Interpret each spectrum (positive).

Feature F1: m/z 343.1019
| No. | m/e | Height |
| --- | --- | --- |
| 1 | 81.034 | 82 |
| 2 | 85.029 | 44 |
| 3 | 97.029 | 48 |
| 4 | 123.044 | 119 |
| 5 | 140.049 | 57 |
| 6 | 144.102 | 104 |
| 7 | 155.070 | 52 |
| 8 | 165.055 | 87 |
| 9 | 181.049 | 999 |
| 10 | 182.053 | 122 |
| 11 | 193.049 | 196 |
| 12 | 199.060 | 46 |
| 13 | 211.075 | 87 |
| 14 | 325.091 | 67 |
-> The ion is C15H19O9+. Elutes at 1.6 min.
Peak assignments: 325.091 C15H17O8+ (H2O lost) | 211.075 C14H11O2+ | 199.060 C9H11O5+ | 193.049 C10H9O4+ | 181.049 C9H9O4+ | 165.055 C9H9O3+ | 155.070 C8H11O3+ | 123.044 C7H7O2+ | 97.029 C5H5O2+ | 85.029 C4H5O2+ | 81.034 C5H5O+

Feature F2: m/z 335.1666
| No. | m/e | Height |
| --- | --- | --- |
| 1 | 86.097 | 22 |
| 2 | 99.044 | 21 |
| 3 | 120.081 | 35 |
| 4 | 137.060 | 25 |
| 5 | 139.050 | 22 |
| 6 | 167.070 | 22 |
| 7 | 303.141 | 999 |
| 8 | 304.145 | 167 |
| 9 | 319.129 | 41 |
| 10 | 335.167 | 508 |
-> Unassigned. Elutes at 1.7 min.

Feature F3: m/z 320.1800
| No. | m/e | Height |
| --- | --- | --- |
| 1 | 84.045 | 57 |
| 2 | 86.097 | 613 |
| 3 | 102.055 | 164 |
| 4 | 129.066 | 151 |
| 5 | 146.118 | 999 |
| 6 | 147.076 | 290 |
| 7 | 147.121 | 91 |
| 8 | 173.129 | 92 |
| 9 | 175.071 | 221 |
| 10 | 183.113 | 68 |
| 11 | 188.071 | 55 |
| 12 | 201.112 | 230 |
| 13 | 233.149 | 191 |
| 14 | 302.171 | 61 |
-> Ion C13H26N3O6+, likely [M+H]+ of C13H25N3O6; structure open. Elutes at 1.8 min.
Peak assignments: 302.171 C13H24N3O5+ (H2O lost) | 233.149 C10H21N2O4+ (C3H5NO2 lost) | 201.112 C10H17O4+ | 188.071 C11H10NO2+ | 183.113 C9H15N2O2+ | 175.071 C6H11N2O4+ | 173.129 C8H17N2O2+ | 147.076 C5H11N2O3+ | 146.118 C7H16NO2+ | 129.066 C5H9N2O2+ | 102.055 C4H8NO2+ | 86.097 C5H12N+ | 84.045 C4H6NO+
Candidates for C13H25N3O6 [M+H]+, with the chance of each: COC(=O)C(CC(C)C)NC(=O)C(CO)NC(=O)C(N)CO (in silico): 0.19 | CCC(C)C(NC(=O)C(CO)NC(=O)C(N)CO)C(=O)OC (in silico): 0.03 | not listed: 0.78

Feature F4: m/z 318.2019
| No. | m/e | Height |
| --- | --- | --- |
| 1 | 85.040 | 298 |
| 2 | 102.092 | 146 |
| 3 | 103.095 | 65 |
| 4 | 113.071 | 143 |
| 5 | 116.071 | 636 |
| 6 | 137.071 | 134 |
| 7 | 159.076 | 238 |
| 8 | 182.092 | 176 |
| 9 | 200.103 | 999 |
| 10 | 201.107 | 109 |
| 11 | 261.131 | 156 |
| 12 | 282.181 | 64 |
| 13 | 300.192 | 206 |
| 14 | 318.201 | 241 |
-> Ion formula probably C14H28N3O5+. Elutes at 1.7 min.
Peak assignments: 318.201 C14H28N3O5+ precursor | 300.192 C14H26N3O4+ (H2O lost) | 282.181 C14H24N3O3+ (2 H2O lost) | 200.103 C8H14N3O3+ | 159.076 C6H11N2O3+ | 137.071 C7H9N2O+ | 116.071 C5H10NO2+ | 113.071 C5H9N2O+ | 102.092 C5H12NO+ | 85.040 C3H5N2O+

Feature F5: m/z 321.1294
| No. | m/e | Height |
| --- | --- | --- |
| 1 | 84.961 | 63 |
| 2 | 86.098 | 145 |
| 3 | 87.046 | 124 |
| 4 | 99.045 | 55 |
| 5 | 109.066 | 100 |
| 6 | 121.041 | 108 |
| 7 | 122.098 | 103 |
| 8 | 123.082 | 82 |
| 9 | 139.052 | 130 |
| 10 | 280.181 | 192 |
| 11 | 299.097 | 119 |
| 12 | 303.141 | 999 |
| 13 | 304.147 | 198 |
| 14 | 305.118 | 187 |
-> No annotation. Elutes at 1.6 min.

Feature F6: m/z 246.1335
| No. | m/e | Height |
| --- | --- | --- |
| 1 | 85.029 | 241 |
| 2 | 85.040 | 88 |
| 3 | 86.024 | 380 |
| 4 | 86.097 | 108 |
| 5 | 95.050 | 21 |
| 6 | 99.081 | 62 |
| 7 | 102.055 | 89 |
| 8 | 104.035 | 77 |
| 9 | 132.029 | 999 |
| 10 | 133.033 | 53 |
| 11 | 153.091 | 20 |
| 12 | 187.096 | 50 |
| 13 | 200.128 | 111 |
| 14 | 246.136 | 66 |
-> Ion C11H20NO5+, likely [M+H]+ of C11H19NO5; structure open. Elutes at 1.7 min.
Peak assignments: 246.136 C11H20NO5+ precursor | 200.128 C10H18NO3+ (CH2O2 lost) | 187.096 C9H15O4+ (C2H5NO lost) | 132.029 C4H6NO4+ | 104.035 C3H6NO3+ | 102.055 C4H8NO2+ | 99.081 C6H11O+ | 86.097 C5H12N+ | 86.024 C3H4NO2+ | 85.029 C4H5O2+
Candidates for C11H19NO5 [M+H]+, with the chance of each: CCCCCC(=O)CC(NCC(=O)O)C(=O)O (in silico): 0.20 | not listed: 0.80

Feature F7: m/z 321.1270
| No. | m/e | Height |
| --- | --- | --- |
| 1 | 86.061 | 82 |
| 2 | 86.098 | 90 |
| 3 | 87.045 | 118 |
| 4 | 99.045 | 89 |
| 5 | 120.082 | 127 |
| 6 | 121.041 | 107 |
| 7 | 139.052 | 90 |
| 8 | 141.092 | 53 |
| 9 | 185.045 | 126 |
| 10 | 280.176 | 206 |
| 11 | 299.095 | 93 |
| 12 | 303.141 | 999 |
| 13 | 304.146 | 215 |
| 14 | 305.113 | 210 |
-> Not annotated. Elutes at 1.4 min.

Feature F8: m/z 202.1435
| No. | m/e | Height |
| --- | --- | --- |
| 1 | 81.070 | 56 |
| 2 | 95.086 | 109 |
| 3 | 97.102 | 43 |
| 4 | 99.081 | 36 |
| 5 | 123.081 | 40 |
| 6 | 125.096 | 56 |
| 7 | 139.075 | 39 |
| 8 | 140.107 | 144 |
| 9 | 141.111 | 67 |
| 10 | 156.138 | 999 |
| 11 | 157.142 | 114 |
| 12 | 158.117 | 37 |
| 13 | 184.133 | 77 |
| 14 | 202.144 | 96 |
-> Ion C10H20NO3+, likely [M+H]+ of C10H19NO3; structure open. Elutes at 1.7 min.
Peak assignments: 202.144 C10H20NO3+ precursor | 184.133 C10H18NO2+ (H2O lost) | 156.138 C9H18NO+ (CH2O2 lost) | 140.107 C8H14NO+ (C2H6O2 lost) | 97.102 C7H13+ | 95.086 C7H11+ | 81.070 C6H9+

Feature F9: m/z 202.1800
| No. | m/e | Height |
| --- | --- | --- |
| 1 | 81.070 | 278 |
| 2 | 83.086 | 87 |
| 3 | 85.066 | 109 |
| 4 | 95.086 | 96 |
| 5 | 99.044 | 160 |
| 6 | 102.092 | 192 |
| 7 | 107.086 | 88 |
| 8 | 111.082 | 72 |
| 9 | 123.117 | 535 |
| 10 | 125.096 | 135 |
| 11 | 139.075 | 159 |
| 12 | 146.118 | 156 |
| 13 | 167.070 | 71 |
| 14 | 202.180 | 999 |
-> The ion is C11H24NO2+. Elutes at 1.6 min.
Peak assignments: 202.180 C11H24NO2+ precursor | 123.117 C9H15+ (C2H9NO2 lost) | 107.086 C8H11+ (C3H13NO2 lost) | 99.044 C5H7O2+ | 95.086 C7H11+ | 83.086 C6H11+ | 81.070 C6H9+

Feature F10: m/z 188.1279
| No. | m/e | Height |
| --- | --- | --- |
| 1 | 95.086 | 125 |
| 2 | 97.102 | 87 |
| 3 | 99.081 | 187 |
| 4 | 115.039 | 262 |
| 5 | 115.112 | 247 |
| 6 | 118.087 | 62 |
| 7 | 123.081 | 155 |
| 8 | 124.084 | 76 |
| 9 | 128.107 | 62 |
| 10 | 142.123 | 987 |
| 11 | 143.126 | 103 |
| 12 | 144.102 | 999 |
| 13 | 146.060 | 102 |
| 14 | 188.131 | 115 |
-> Ion C9H18NO3+, likely [M+H]+ of C9H17NO3; structure open. Elutes at 1.6 min.
Peak assignments: 144.102 C7H14NO2+ (C2H4O lost) | 142.123 C8H16NO+ (CH2O2 lost) | 128.107 C7H14NO+ (C2H4O2 lost) | 118.087 C5H12NO2+ (C4H6O lost) | 115.112 C7H15O+ (C2H3NO2 lost) | 115.039 C5H7O3+ (C4H11N lost) | 99.081 C6H11O+ (C3H7NO2 lost) | 97.102 C7H13+ (C2H5NO3 lost) | 95.086 C7H11+ (C2H7NO3 lost)

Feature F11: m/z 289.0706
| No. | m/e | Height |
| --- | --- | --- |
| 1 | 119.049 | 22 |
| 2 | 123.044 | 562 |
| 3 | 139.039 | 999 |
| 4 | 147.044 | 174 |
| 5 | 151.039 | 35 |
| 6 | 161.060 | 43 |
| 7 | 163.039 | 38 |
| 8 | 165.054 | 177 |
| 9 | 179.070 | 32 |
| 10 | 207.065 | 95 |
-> The ion is C15H13O6+. Elutes at 1.8 min.
Peak assignments: 207.065 C11H11O4+ (C4H2O2 lost) | 165.054 C9H9O3+ | 161.060 C10H9O2+ | 147.044 C9H7O2+ | 139.039 C7H7O3+ | 123.044 C7H7O2+

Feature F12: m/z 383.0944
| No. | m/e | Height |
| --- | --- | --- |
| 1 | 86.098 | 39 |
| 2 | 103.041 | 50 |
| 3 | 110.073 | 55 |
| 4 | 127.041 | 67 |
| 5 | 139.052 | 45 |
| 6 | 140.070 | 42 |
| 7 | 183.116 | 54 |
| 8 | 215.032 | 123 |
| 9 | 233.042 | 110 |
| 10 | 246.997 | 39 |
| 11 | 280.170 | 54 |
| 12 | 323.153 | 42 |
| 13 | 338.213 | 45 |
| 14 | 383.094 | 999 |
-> Unassigned. Elutes at 1.7 min.

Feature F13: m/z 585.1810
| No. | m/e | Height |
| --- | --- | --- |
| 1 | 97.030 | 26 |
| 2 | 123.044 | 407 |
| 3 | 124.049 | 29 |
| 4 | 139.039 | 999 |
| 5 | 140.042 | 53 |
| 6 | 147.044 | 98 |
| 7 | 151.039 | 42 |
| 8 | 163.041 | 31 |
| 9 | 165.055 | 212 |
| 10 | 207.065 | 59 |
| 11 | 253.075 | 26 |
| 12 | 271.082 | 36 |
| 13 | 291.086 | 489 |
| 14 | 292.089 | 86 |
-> The ion is C26H33O15+. Elutes at 1.6 min.
Peak assignments: 291.086 C15H15O6+ | 207.065 C11H11O4+ | 165.055 C9H9O3+ | 151.039 C8H7O3+ | 147.044 C9H7O2+ | 139.039 C7H7O3+ | 123.044 C7H7O2+

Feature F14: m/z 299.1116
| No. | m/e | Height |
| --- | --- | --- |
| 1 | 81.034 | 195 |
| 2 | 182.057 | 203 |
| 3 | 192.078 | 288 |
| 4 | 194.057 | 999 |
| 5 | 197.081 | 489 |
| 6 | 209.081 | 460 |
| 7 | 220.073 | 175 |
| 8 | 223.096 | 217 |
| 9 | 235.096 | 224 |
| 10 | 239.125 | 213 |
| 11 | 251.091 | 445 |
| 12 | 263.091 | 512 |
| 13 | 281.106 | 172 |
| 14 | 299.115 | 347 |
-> The ion is C14H19O7+. Elutes at 1.8 min.
Peak assignments: 299.115 C14H19O7+ precursor | 263.091 C14H15O5+ (2 H2O lost) | 251.091 C13H15O5+ (CH4O2 lost) | 235.096 C13H15O4+ (CH2O2 + H2O lost) | 223.096 C12H15O4+ (C2H4O3 lost) | 220.073 C12H12O4+• | 209.081 C11H13O4+ (C3H6O3 lost) | 197.081 C10H13O4+ | 194.057 C10H10O4+• | 192.078 C11H12O3+• | 182.057 C9H10O4+• | 81.034 C5H5O+

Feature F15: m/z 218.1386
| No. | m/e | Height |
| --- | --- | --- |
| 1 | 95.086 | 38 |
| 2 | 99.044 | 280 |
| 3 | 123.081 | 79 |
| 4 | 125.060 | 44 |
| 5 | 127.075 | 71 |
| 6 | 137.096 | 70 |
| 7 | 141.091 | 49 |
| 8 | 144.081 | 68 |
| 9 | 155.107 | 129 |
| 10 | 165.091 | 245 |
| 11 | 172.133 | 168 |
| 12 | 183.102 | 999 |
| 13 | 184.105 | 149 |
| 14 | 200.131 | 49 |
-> The ion is C10H20NO4+. Elutes at 1.6 min.
Peak assignments: 183.102 C10H15O3+ (H2O + NH3 lost) | 172.133 C9H18NO2+ (CH2O2 lost) | 165.091 C10H13O2+ (2 H2O + NH3 lost) | 155.107 C9H15O2+ (CH5NO2 lost) | 141.091 C8H13O2+ (C2H7NO2 lost) | 137.096 C9H13O+ (CH7NO3 lost) | 127.075 C7H11O2+ (C3H9NO2 lost) | 125.060 C7H9O2+ (C3H11NO2 lost) | 99.044 C5H7O2+

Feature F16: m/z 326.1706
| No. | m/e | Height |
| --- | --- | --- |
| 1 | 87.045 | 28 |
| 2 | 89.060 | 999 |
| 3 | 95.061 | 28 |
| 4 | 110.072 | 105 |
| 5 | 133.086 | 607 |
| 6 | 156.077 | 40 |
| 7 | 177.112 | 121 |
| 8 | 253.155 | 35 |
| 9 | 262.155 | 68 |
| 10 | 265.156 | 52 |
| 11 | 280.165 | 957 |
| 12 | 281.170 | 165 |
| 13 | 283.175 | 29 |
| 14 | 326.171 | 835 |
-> Ion C15H24N3O5+, likely [M+H]+ of C15H23N3O5; structure open. Elutes at 1.8 min.
Peak assignments: 326.171 C15H24N3O5+ precursor | 280.165 C14H22N3O3+ (CH2O2 lost) | 262.155 C14H20N3O2+ (CH2O2 + H2O lost) | 177.112 C8H17O4+ | 156.077 C6H10N3O2+ | 133.086 C6H13O3+ | 110.072 C5H8N3+ | 89.060 C4H9O2+
Candidates for C15H23N3O5 [M+H]+, with the chance of each: O=C(O)CCCCCCCC(=O)NC(Cc1cnc[nH]1)C(=O)O (in silico): 0.13 | not listed: 0.87

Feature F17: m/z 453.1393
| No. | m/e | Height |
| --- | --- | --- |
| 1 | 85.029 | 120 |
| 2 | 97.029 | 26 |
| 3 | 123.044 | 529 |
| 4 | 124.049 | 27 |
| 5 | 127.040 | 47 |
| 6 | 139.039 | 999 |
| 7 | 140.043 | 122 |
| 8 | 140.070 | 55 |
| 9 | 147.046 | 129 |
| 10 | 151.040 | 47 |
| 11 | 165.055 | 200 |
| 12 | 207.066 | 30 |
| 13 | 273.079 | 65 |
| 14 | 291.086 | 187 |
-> Ion C21H25O11+, likely [M+H]+ of C21H24O11; structure open. Elutes at 1.4 min.
Peak assignments: 291.086 C15H15O6+ | 165.055 C9H9O3+ | 139.039 C7H7O3+ | 123.044 C7H7O2+ | 85.029 C4H5O2+
Candidates for C21H24O11 [M+H]+, with the chance of each: Catechin 7-O-glucopyranoside, OCC1OC(Oc2cc(O)c3c(c2)OC(c2ccc(O)c(O)c2)C(O)C3)C(O)C(O)C1O: 0.50 | Catechin-5-O-glucoside, OCC1OC(Oc2cc(O)cc3c2CC(O)C(c2ccc(O)c(O)c2)O3)C(O)C(O)C1O: 0.17 | Catechin 4'-O-glucopyranoside, OCC1OC(Oc2ccc(C3Oc4cc(O)cc(O)c4CC3O)cc2O)C(O)C(O)C1O: 0.07 | Catechin 3'-glucoside, OCC1OC(Oc2cc(C3Oc4cc(O)cc(O)c4CC3O)ccc2O)C(O)C(O)C1O: 0.05 | not listed: 0.21

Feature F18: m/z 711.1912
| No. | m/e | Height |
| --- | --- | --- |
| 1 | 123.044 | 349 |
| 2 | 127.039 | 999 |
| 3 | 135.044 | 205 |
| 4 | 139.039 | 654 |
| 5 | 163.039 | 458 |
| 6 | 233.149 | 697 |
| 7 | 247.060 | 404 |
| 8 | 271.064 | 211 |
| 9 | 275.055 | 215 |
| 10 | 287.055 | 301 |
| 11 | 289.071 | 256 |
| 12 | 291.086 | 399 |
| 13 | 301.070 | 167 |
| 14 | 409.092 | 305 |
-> Ion C35H35O16+, likely [M+H]+ of C35H34O16; structure open. Likely class: Flavonoids. Elutes at 1.8 min.
Peak assignments: 409.092 C22H17O8+ | 301.070 C16H13O6+ | 291.086 C15H15O6+ | 289.071 C15H13O6+ | 287.055 C15H11O6+ | 275.055 C14H11O6+ | 247.060 C13H11O5+ | 163.039 C9H7O3+ | 139.039 C7H7O3+ | 135.044 C8H7O2+ | 127.039 C6H7O3+ | 123.044 C7H7O2+
Candidates for C35H34O16 [M+H]+, with the chance of each: Oc1cc(O)c2c(c1)OC(c1ccc(O)c(O)c1)C(OC1OCC(O)C(O)C1O)C2c1c(O)cc(O)c2c1OC(c1ccc(O)c(O)c1)C(O)C2 (in silico): 0.16 | Oc1cc(O)c2c(c1)OC(c1ccc(O)c(O)c1)C(O)C2c1c(OC2OCC(O)C(O)C2O)cc(O)c2c1OC(c1ccc(O)c(O)c1)C(O)C2: 0.06 | not listed: 0.78

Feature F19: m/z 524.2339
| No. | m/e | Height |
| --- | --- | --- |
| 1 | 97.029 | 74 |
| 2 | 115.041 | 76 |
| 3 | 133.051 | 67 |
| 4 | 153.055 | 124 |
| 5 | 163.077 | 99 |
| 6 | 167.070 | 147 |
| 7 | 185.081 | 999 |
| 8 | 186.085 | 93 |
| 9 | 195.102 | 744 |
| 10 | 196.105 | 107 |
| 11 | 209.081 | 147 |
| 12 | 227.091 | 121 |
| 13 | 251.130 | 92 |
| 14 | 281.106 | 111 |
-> Ion C22H38NO13+, likely [M+NH4]+ of C22H34O13; structure open. Elutes at 1.8 min.
Peak assignments: 281.106 C17H15NO3+• | 227.091 C11H15O5+ | 209.081 C11H13O4+ | 195.102 C11H15O3+ | 185.081 C9H13O4+ | 167.070 C9H11O3+ | 153.055 C8H9O3+ | 97.029 C5H5O2+

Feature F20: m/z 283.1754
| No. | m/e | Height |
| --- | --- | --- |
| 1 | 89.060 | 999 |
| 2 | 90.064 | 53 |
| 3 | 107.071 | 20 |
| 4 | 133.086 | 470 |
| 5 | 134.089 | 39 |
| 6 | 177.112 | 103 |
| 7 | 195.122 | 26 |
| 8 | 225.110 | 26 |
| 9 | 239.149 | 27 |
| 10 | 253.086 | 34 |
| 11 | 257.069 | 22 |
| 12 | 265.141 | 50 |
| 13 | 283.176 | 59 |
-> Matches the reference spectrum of Hexaethylene glycol. Formula C12H26O7, ion [M+H]+, structure OCCOCCOCCOCCOCCOCCO. Elutes at 1.6 min.
Peak assignments: 283.176 C12H27O7+ precursor | 239.149 C10H23O6+ (C2H4O lost) | 195.122 C8H19O5+ (piece *OCCOCCOCCOCCO) | 177.112 C8H17O4+ (piece *CCOCCOCCOCCO) | 133.086 C6H13O3+ (piece *CCOCCOCCO) | 89.060 C4H9O2+ (piece *CCOCCO)

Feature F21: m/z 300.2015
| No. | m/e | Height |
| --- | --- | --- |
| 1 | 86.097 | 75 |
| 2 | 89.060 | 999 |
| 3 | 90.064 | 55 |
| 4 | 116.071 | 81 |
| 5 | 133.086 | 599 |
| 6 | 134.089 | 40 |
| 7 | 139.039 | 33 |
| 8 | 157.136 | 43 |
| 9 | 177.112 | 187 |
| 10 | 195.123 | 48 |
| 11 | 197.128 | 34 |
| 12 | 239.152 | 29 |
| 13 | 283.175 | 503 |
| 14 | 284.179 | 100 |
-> [M+NH4]+ of C12H26O7: Hexaethylene glycol, OCCOCCOCCOCCOCCOCCO. Elutes at 1.7 min.
Peak assignments: 283.175 C12H27O7+ (NH3 lost) | 195.123 C8H19O5+ (piece *OCCOCCOCCOCCO) | 133.086 C6H13O3+ (piece *CCOCCOCCO) | 89.060 C4H9O2+ (piece *CCOCCO)
Candidates for C12H26O7 [M+NH4]+, with the chance of each: Hexaethylene glycol, OCCOCCOCCOCCOCCOCCO: 0.91 | not listed: 0.09

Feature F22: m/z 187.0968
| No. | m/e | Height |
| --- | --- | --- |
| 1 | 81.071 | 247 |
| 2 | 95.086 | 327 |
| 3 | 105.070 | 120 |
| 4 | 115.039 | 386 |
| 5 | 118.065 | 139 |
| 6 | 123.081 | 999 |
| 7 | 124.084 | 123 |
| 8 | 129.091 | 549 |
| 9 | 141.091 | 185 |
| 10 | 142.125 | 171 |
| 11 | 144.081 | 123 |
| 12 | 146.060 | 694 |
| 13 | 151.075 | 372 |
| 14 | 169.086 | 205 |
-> Ion C9H15O4+, likely [M+H]+ of C9H14O4; structure open. Elutes at 1.5 min.
Peak assignments: 169.086 C9H13O3+ (H2O lost) | 151.075 C9H11O2+ (2 H2O lost) | 141.091 C8H13O2+ (CH2O2 lost) | 129.091 C7H13O2+ (C2H2O2 lost) | 115.039 C5H7O3+ (C4H8O lost) | 105.070 C8H9+ (CH6O4 lost) | 95.086 C7H11+ (C2H4O4 lost) | 81.071 C6H9+

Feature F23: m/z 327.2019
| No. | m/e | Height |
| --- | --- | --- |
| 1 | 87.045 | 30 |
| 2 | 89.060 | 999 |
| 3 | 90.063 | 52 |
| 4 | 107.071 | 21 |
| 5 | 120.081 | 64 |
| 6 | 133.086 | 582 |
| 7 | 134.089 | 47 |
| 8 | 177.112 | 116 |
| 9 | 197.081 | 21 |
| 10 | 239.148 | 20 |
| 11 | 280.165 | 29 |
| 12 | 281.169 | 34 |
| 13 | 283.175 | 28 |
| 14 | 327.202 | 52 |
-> [M+H]+ of C14H30O8: heptaethylene glycol, OCCOCCOCCOCCOCCOCCOCCO. Elutes at 1.8 min.
Peak assignments: 327.202 C14H31O8+ precursor | 177.112 C8H17O4+ (piece *CCOCCOCCOCCO) | 133.086 C6H13O3+ (piece *CCOCCOCCO) | 89.060 C4H9O2+ (piece *CCOCCO)
Candidates for C14H30O8 [M+H]+, with the chance of each: heptaethylene glycol, OCCOCCOCCOCCOCCOCCOCCO: 0.94 | not listed: 0.06

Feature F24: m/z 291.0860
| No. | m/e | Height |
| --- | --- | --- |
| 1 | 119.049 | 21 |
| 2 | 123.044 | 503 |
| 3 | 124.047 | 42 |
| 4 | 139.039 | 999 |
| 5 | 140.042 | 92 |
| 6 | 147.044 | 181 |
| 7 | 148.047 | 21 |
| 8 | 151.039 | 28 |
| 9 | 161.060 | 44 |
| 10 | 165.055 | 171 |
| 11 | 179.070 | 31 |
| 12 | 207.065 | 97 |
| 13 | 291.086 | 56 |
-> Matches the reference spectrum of epicatechin. Formula C15H14O6, ion [M+H]+, structure Oc1cc(O)c2c(c1)OC(c1ccc(O)c(O)c1)C(O)C2. The spectrum does not separate it from 3`,4,4`,5,7-Pentahydroxyflavan (Oc1cc(O)c2c(c1)OC(c1ccc(O)c(O)c1)CC2O). Elutes at 1.6 min.
Peak assignments: 291.086 C15H15O6+ precursor | 207.065 C11H11O4+ (C4H4O2 lost) | 179.070 C10H11O3+ | 165.055 C9H9O3+ | 161.060 C10H9O2+ | 151.039 C8H7O3+ | 147.044 C9H7O2+ | 139.039 C7H7O3+ | 123.044 C7H7O2+ | 119.049 C8H7O+

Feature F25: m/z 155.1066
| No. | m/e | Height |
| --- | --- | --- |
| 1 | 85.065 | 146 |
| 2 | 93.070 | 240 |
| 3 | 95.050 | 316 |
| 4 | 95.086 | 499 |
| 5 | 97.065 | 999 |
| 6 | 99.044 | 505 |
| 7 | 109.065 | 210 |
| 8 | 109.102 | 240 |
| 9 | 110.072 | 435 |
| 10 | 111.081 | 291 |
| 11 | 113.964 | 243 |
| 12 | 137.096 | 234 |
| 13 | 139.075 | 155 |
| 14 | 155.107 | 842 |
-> The ion is C9H15O2+. Elutes at 1.5 min.
Peak assignments: 155.107 C9H15O2+ precursor | 139.075 C8H11O2+ (CH4 lost) | 137.096 C9H13O+ (H2O lost) | 111.081 C7H11O+ (C2H4O lost) | 109.102 C8H13+ (CH2O2 lost) | 109.065 C7H9O+ (C2H6O lost) | 99.044 C5H7O2+ (C4H8 lost) | 97.065 C6H9O+ (C3H6O lost) | 95.086 C7H11+ (C2H4O2 lost) | 95.050 C6H7O+ (C3H8O lost) | 93.070 C7H9+ (C2H6O2 lost) | 85.065 C5H9O+ (C4H6O lost)

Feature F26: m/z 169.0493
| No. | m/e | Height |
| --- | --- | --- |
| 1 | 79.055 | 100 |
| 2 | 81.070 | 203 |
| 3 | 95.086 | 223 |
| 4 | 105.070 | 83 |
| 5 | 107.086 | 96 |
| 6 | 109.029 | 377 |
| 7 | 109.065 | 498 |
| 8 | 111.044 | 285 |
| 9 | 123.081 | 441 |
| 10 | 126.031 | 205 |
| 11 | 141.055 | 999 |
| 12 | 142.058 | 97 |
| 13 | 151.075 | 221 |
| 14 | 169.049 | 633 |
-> Ion C8H9O4+, likely [M+H]+ of C8H8O4; structure open. Elutes at 1.6 min.
Peak assignments: 169.049 C8H9O4+ precursor | 141.055 C7H9O3+ (CO lost) | 126.031 C6H6O3+• | 111.044 C6H7O2+ (C2H2O2 lost) | 109.029 C6H5O2+ (C2H4O2 lost) | 81.070 C6H9+ (C2O4 lost) | 79.055 C6H7+ (C2H2O4 lost)
Candidates for C8H8O4 [M+H]+, with the chance of each: 2,6-Dimethoxyquinone, COC1=CC(=O)C=C(OC)C1=O: 0.18 | 2,5-Dimethoxy-1,4-benzoquinone, COC1=CC(=O)C(OC)=CC1=O: 0.14 | 4,5-dimethoxycyclohexa-3,5-diene-1,2-dione, COC1=CC(=O)C(=O)C=C1OC: 0.05 | 3,5-dimethoxycyclohexa-3,5-diene-1,2-dione, COC1=CC(=O)C(=O)C(OC)=C1: 0.04 | not listed: 0.59

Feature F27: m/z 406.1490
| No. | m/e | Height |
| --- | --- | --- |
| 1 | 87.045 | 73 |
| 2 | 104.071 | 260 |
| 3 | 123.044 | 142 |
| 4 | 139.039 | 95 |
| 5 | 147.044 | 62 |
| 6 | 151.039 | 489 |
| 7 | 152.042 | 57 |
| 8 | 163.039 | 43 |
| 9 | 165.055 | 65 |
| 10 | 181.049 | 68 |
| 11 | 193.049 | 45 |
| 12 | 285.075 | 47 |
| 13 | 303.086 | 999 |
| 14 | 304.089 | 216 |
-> Ion C20H24NO8+, likely [M+H]+ of C20H23NO8; structure open. Elutes at 1.6 min.
Peak assignments: 303.086 C16H15O6+ | 285.075 C16H13O5+ | 193.049 C10H9O4+ | 181.049 C9H9O4+ | 165.055 C9H9O3+ | 163.039 C9H7O3+ | 151.039 C8H7O3+ | 147.044 C9H7O2+ | 139.039 C7H7O3+ | 123.044 C7H7O2+ | 104.071 C4H10NO2+ | 87.045 C4H7O2+
Candidates for C20H23NO8 [M+H]+, with the chance of each: O=C(O)CCCNCc1c(O)cc(O)c2c1OC(c1ccc(O)c(O)c1)C(O)C2 (in silico): 0.20 | not listed: 0.80

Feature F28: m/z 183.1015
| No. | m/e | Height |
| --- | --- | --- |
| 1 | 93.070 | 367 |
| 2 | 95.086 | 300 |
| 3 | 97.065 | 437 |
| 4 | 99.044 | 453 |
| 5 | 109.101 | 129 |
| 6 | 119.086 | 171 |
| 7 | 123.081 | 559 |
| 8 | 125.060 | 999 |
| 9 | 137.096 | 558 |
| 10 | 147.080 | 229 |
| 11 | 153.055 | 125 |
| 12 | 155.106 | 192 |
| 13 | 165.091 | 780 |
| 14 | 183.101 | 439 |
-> The ion is C10H15O3+. Elutes at 1.6 min.
Peak assignments: 183.101 C10H15O3+ precursor | 165.091 C10H13O2+ (H2O lost) | 155.106 C9H15O2+ (CO lost) | 153.055 C8H9O3+ (C2H6 lost) | 147.080 C10H11O+ (2 H2O lost) | 137.096 C9H13O+ (CH2O2 lost) | 125.060 C7H9O2+ (C3H6O lost) | 119.086 C9H11+ (CH2O2 + H2O lost) | 109.101 C8H13+ (C2H2O3 lost) | 99.044 C5H7O2+ (C5H8O lost) | 97.065 C6H9O+ (C4H6O2 lost) | 95.086 C7H11+ (C3H4O3 lost) | 93.070 C7H9+ (C3H6O3 lost)

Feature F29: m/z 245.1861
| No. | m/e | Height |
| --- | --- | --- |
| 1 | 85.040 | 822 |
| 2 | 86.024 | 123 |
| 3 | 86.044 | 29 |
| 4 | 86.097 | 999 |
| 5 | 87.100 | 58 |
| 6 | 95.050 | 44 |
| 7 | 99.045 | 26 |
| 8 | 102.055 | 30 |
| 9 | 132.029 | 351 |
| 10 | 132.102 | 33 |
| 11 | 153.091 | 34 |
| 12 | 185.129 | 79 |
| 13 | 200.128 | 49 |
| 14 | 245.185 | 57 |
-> Ion C12H25N2O3+, likely [M+H]+ of C12H24N2O3; structure open. Likely class: Carboxylic acids and derivatives. Elutes at 1.8 min.
Peak assignments: 245.185 C12H25N2O3+ precursor | 200.128 C10H18NO3+ (C2H7N lost) | 185.129 C9H17N2O2+ (C3H8O lost) | 95.050 C6H7O+ | 86.097 C5H12N+ | 86.024 C3H4NO2+ | 85.040 C3H5N2O+
Candidates for C12H24N2O3 [M+H]+, with the chance of each: H-Leu-Ile-OH, CCC(C)C(NC(=O)C(N)CC(C)C)C(=O)O: 0.07 | Leucylleucine, CC(C)CC(N)C(=O)NC(CC(C)C)C(=O)O: 0.05 | not listed: 0.88

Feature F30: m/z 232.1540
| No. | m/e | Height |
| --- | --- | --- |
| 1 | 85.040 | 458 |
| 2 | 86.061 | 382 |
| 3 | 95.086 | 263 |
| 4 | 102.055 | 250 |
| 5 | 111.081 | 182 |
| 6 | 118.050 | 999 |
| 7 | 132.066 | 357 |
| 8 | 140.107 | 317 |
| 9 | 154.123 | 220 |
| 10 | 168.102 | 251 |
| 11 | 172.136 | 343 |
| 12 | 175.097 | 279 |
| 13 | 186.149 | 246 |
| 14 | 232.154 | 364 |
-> The ion is C11H22NO4+. Elutes at 1.8 min.
Peak assignments: 232.154 C11H22NO4+ precursor | 186.149 C10H20NO2+ (CH2O2 lost) | 175.097 C8H15O4+ (C3H7N lost) | 168.102 C9H14NO2+ (C2H8O2 lost) | 154.123 C9H16NO+ (C2H6O3 lost) | 140.107 C8H14NO+ (C3H8O3 lost) | 132.066 C5H10NO3+ | 118.050 C4H8NO3+ | 111.081 C7H11O+ | 102.055 C4H8NO2+ | 95.086 C7H11+ | 86.061 C4H8NO+

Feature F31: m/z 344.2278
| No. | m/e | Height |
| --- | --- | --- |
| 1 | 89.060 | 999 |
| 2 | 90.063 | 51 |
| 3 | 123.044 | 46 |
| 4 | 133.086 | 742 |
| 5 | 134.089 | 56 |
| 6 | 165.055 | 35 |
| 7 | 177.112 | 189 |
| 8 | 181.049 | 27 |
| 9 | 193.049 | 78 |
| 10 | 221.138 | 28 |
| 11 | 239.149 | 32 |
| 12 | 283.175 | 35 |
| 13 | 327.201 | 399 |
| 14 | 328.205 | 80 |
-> [M+NH4]+ of C14H30O8: heptaethylene glycol, OCCOCCOCCOCCOCCOCCOCCO. Elutes at 1.8 min.
Peak assignments: 327.201 C14H31O8+ (NH3 lost) | 177.112 C8H17O4+ (piece *CCOCCOCCOCCO) | 133.086 C6H13O3+ (piece *CCOCCOCCO) | 123.044 C7H7O2+ | 89.060 C4H9O2+ (piece *CCOCCO)
Candidates for C14H30O8 [M+NH4]+, with the chance of each: heptaethylene glycol, OCCOCCOCCOCCOCCOCCOCCO: 0.95 | not listed: 0.05

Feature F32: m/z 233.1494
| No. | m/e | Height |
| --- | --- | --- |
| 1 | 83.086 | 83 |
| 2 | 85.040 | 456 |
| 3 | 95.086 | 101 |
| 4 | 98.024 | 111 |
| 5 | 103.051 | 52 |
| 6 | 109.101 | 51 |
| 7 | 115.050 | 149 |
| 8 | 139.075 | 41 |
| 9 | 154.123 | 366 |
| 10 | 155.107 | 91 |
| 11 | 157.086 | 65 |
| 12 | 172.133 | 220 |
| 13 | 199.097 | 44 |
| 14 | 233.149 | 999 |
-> The ion is C10H21N2O4+. Elutes at 1.7 min.
Peak assignments: 233.149 C10H21N2O4+ precursor | 172.133 C9H18NO2+ (CH3NO2 lost) | 157.086 C8H13O3+ (C2H8N2O lost) | 155.107 C9H15O2+ (CH6N2O2 lost) | 154.123 C9H16NO+ (CH5NO3 lost) | 139.075 C8H11O2+ (C2H10N2O2 lost) | 115.050 C4H7N2O2+ | 109.101 C8H13+ | 103.051 C3H7N2O2+ | 98.024 C4H4NO2+ | 95.086 C7H11+ | 85.040 C3H5N2O+ | 83.086 C6H11+

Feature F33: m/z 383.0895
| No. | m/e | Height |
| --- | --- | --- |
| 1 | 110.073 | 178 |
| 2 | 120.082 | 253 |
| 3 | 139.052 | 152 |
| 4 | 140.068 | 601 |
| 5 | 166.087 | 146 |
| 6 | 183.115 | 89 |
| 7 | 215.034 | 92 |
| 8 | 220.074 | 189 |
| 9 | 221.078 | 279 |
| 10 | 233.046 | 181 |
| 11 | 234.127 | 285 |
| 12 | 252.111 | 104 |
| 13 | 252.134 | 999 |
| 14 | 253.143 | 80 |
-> No annotation. Elutes at 1.5 min.

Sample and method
Listed for the study as a whole: Homo sapiens, environmental samples
Acquired on: Orbitrap (Q-Exactive)
Study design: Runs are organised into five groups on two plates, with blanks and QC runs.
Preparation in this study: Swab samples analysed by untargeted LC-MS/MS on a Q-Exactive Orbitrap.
Material: swab
